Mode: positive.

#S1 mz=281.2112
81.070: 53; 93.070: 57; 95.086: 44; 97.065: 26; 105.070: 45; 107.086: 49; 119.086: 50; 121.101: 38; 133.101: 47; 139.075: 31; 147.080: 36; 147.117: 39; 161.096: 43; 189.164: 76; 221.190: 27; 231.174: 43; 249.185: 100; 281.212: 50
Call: Composition C17H29O3+; not identified further. Confidence 1.00. tR 10.8 min.
Peaks: m/z 281.212 precursor; m/z 249.185 C16H25O2+; m/z 231.174 C16H23O+; m/z 221.190 C15H25O+; m/z 189.164 C14H21+; m/z 147.117 C11H15+; m/z 147.080 C10H11O+; m/z 139.075 C8H11O2+; m/z 133.101 C10H13+; m/z 121.101 C9H13+; m/z 119.086 C9H11+; m/z 107.086 C8H11+; m/z 105.070 C8H9+; m/z 97.065 C6H9O+; m/z 95.086 C7H11+; m/z 93.070 C7H9+; m/z 81.070 C6H9+

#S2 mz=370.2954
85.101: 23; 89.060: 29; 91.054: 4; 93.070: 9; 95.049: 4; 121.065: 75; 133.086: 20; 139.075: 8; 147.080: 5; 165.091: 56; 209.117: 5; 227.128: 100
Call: Likely formula C21H36O4 ([M+NH4]+, ion C21H40NO4+). Likely class: Phenol ethers. Confidence 0.99. tR 10.8 min.
Peaks: m/z 227.128 C12H19O4+; m/z 165.091 C10H13O2+; m/z 147.080 C10H11O+; m/z 139.075 C8H11O2+; m/z 121.065 C8H9O+; m/z 95.049 C6H7O+; m/z 93.070 C7H9+; m/z 91.054 C7H7+; m/z 85.101 C6H13+
Chance of each structure for C21H36O4 [M+NH4]+: CCCCCCC(C)(C)c1ccc(OCCOCCOCCO)cc1, p=0.29; not listed, p=0.71

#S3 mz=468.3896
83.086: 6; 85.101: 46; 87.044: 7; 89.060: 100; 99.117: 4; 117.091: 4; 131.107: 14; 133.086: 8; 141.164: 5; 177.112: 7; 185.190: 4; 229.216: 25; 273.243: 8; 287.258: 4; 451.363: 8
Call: Likely formula C24H50O7 ([M+NH4]+, ion C24H54NO7+). Likely class: Organooxygen compounds. Confidence 0.99. tR 10.8 min.
Peaks: m/z 451.363 C24H51O7+; m/z 229.216 C14H29O2+; m/z 185.190 C12H25O+; m/z 141.164 C10H21+; m/z 131.107 C7H15O2+; m/z 117.091 C6H13O2+; m/z 87.044 C4H7O2+; m/z 85.101 C6H13+; m/z 83.086 C6H11+

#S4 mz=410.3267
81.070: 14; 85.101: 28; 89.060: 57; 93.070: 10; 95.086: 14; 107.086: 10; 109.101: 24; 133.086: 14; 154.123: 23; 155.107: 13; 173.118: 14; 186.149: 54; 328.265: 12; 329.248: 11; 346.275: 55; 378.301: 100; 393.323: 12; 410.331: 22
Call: Composition C24H44NO4+; not identified further. Confidence 0.93. tR 10.8 min.
Peaks: m/z 410.331 precursor; m/z 378.301 C23H40NO3+; m/z 346.275 C22H36NO2+; m/z 329.248 C22H33O2+; m/z 328.265 C22H34NO+; m/z 186.149 C10H20NO2+; m/z 173.118 C9H17O3+; m/z 155.107 C9H15O2+; m/z 154.123 C9H16NO+; m/z 109.101 C8H13+; m/z 107.086 C8H11+; m/z 95.086 C7H11+; m/z 93.070 C7H9+; m/z 85.101 C6H13+; m/z 81.070 C6H9+

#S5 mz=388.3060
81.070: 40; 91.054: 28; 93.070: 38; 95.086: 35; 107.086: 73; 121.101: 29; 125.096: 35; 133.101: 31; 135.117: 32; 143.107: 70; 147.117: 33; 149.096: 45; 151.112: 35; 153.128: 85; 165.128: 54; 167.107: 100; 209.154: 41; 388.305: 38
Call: Composition C21H42NO5+; not identified further. Confidence 0.91. tR 10.8 min.
Peaks: m/z 388.305 precursor; m/z 209.154 C13H21O2+; m/z 167.107 C10H15O2+; m/z 165.128 C11H17O+; m/z 153.128 C10H17O+; m/z 151.112 C10H15O+; m/z 149.096 C10H13O+; m/z 147.117 C11H15+; m/z 143.107 C8H15O2+; m/z 135.117 C10H15+; m/z 133.101 C10H13+; m/z 125.096 C8H13O+; m/z 121.101 C9H13+; m/z 107.086 C8H11+; m/z 95.086 C7H11+; m/z 93.070 C7H9+; m/z 91.054 C7H7+; m/z 81.070 C6H9+

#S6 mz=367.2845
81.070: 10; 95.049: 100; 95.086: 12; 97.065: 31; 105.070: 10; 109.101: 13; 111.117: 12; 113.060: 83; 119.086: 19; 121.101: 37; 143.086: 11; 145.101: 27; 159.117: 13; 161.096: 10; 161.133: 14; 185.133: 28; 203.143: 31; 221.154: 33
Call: Composition C22H39O4+; not identified further. Confidence 0.95. tR 10.9 min.
Peaks: m/z 221.154 C14H21O2+; m/z 185.133 C14H17+; m/z 161.133 C12H17+; m/z 161.096 C11H13O+; m/z 159.117 C12H15+; m/z 145.101 C11H13+; m/z 143.086 C11H11+; m/z 121.101 C9H13+; m/z 119.086 C9H11+; m/z 113.060 C6H9O2+; m/z 111.117 C8H15+; m/z 109.101 C8H13+; m/z 105.070 C8H9+; m/z 97.065 C6H9O+; m/z 95.086 C7H11+; m/z 95.049 C6H7O+; m/z 81.070 C6H9+

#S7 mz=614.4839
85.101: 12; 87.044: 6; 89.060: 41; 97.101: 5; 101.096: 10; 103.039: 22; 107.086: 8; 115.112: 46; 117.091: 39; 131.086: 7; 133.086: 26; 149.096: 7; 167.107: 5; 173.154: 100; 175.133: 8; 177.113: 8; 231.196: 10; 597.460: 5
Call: Likely formula C31H64O10 ([M+NH4]+, ion C31H68NO10+). Likely class: Organooxygen compounds. Confidence 0.95. tR 10.9 min.
Peaks: m/z 231.196 C13H27O3+; m/z 177.113 C8H17O4+; m/z 175.133 C9H19O3+; m/z 173.154 C10H21O2+; m/z 167.107 C10H15O2+; m/z 149.096 C10H13O+; m/z 133.086 C6H13O3+; m/z 131.086 C10H11+; m/z 117.091 C6H13O2+; m/z 115.112 C7H15O+; m/z 107.086 C8H11+; m/z 103.039 C4H7O3+; m/z 101.096 C6H13O+; m/z 97.101 C7H13+; m/z 89.060 C4H9O2+; m/z 87.044 C4H7O2+; m/z 85.101 C6H13+
Chance of each structure for C31H64O10 [M+NH4]+: CCCCOCC(C)OCC(C)OCC(C)OCC(C)OCC(C)OCC(C)OCC(C)OCC(C)OCC(C)O, p=0.43; CCCCOC(C)COC(C)COC(C)COC(C)COC(C)COC(C)COC(C)COC(C)COC(C)CO, p=0.14; not listed, p=0.43

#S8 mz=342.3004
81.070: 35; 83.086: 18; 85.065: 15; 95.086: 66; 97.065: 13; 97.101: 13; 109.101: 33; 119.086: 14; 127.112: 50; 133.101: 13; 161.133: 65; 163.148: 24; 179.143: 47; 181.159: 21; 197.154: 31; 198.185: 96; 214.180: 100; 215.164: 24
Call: Composition C20H40NO3+; not identified further. Confidence 0.91. tR 10.9 min.
Peaks: m/z 215.164 C12H23O3+; m/z 214.180 C12H24NO2+; m/z 198.185 C12H24NO+; m/z 197.154 C12H21O2+; m/z 181.159 C12H21O+; m/z 179.143 C12H19O+; m/z 163.148 C12H19+; m/z 161.133 C12H17+; m/z 133.101 C10H13+; m/z 127.112 C8H15O+; m/z 119.086 C9H11+; m/z 109.101 C8H13+; m/z 97.101 C7H13+; m/z 97.065 C6H9O+; m/z 95.086 C7H11+; m/z 85.065 C5H9O+; m/z 83.086 C6H11+; m/z 81.070 C6H9+

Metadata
Source given for the study: environmental samples
Instrument: Q Exactive
Study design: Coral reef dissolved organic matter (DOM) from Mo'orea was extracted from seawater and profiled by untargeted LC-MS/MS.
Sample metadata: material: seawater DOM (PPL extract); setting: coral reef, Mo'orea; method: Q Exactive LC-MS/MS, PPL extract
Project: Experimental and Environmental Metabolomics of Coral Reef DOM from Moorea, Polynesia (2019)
